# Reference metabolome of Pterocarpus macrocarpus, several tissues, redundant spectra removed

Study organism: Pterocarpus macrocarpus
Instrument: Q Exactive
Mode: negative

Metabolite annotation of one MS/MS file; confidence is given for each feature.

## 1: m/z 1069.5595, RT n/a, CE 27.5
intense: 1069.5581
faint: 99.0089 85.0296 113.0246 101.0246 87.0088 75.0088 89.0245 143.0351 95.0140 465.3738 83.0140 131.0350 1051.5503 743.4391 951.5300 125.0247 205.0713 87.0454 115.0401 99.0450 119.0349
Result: Likely formula C54H86O21 ([M-H]-, ion C54H85O21-). Estimated probability 0.98.

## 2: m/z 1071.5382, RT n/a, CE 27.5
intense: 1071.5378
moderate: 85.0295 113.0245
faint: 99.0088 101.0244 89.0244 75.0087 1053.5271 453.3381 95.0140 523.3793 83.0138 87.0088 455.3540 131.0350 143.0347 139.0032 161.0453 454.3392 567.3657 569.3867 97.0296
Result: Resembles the [M-H]- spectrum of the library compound (CC1(C)CCC2(COC3OC(CO)C(O)C(O)C3O)C(O)CC3(C)C(=CCC4C5(C)CCC(OC6OC(COC7OC(COC8OCC(O)C(O)C8O)C(O)C(O)C7O)C(O)C(O)C6O)C(C)(C)C5CCC43C)C2C1, m/z 1075.5694); the precursor differs by -H4. 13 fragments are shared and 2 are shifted. Formula C53H84O22, [M-H]-. The formula is firmer than the structure.

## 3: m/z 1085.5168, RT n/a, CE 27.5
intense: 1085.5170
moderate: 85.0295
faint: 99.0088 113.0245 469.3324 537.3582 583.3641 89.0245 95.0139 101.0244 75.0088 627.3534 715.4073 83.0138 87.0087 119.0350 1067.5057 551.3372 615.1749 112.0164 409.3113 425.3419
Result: Likely formula C53H82O23 ([M-H]-, ion C53H81O23-). Estimated probability 0.97.

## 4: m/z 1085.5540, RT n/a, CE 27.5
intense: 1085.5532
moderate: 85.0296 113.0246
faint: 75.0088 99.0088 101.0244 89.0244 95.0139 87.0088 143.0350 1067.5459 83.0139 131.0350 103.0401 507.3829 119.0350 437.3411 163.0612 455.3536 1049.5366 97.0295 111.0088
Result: Likely formula C54H86O22 ([M-H]-, ion C54H85O22-). Estimated probability 0.98.

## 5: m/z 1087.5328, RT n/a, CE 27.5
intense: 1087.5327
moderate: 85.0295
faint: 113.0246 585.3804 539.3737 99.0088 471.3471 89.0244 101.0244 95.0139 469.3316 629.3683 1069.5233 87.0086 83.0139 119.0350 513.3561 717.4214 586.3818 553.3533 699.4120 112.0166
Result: Likely formula C53H84O23 ([M-H]-, ion C53H83O23-). Estimated probability 0.99.

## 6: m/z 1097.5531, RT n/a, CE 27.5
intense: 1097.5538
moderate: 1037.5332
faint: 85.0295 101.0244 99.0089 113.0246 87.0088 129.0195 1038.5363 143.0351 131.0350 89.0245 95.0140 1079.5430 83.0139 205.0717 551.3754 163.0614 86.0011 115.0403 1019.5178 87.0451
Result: Ion formula C55H85O22-; adduct and structure open. Estimated probability 0.96.

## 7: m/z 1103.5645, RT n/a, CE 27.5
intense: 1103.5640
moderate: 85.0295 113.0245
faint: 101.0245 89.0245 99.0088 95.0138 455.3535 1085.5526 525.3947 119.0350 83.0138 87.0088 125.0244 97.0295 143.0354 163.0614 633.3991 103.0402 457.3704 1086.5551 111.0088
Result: Likely formula C54H88O23 ([M-H]-, ion C54H87O23-). Estimated probability 0.98.

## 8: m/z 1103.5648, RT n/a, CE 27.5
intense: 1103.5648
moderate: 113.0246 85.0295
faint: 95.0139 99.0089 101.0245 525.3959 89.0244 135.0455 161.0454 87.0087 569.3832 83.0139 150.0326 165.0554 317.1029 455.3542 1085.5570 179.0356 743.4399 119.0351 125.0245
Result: Likely formula C54H88O23 ([M-H]-, ion C54H87O23-). Estimated probability 0.98.

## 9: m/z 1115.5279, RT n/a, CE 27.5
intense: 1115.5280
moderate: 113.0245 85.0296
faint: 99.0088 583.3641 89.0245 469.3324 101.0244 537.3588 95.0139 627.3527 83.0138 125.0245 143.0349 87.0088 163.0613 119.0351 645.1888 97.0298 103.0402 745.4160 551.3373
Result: Likely formula C54H84O24 ([M-H]-, ion C54H83O24-). Estimated probability 0.99.

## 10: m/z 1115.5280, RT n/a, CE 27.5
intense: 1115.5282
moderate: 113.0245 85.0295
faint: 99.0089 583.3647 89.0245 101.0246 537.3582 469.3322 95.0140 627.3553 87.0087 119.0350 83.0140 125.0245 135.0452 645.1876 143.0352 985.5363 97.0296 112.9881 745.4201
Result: Likely formula C54H84O24 ([M-H]-, ion C54H83O24-). Estimated probability 0.99.

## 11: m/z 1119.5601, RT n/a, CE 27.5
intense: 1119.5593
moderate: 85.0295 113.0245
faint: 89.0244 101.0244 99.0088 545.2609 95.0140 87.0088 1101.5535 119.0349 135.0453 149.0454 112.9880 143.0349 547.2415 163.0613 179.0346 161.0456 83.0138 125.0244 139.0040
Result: Likely formula C54H88O24 ([M-H]-, ion C54H87O24-). Likely class: Prenol lipids. Estimated probability 0.95.

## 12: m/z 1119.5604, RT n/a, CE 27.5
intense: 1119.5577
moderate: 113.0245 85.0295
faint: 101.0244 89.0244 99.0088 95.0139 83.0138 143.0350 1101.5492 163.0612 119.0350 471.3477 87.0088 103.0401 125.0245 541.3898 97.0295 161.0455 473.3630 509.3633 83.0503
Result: Likely formula C54H88O24 ([M-H]-, ion C54H87O24-). Likely class: Prenol lipids. Estimated probability 0.96.

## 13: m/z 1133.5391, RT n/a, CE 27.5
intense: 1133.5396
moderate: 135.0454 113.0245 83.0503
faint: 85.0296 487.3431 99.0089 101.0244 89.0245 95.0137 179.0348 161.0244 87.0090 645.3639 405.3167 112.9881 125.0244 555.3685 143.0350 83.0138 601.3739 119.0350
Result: Ion formula C54H85O25-; adduct and structure open. Estimated probability 0.91.

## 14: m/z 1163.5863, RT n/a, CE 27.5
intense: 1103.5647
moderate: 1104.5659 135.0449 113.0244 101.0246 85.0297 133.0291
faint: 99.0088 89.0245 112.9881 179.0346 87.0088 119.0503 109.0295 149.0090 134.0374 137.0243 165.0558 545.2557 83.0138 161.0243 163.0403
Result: Likely formula C54H88O23 ([M+CH3COO]-, ion C56H91O25-). Estimated probability 0.92.
